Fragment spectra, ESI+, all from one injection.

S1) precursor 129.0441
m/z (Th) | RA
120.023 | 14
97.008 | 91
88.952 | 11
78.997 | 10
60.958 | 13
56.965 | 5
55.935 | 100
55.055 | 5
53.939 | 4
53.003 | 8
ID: Not annotated. Retention time: 4.0 min.

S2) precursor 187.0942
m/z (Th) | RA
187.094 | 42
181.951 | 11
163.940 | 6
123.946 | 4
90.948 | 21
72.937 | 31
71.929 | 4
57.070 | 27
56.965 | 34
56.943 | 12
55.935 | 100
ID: Unknown. Retention time: 3.5 min.

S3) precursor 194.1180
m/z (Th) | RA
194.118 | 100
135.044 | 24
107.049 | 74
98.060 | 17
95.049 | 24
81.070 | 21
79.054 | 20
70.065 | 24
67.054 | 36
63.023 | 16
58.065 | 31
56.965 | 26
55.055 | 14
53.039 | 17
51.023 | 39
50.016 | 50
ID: Assigned ions: 107.049 C7H7O+, 51.023 C4H3+. Ion formula C11H16NO2+; adduct and structure open. Estimated probability 0.99. Retention time: 3.7 min.

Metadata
Species: Homo sapiens
Mass spectrometer: Q Exactive
This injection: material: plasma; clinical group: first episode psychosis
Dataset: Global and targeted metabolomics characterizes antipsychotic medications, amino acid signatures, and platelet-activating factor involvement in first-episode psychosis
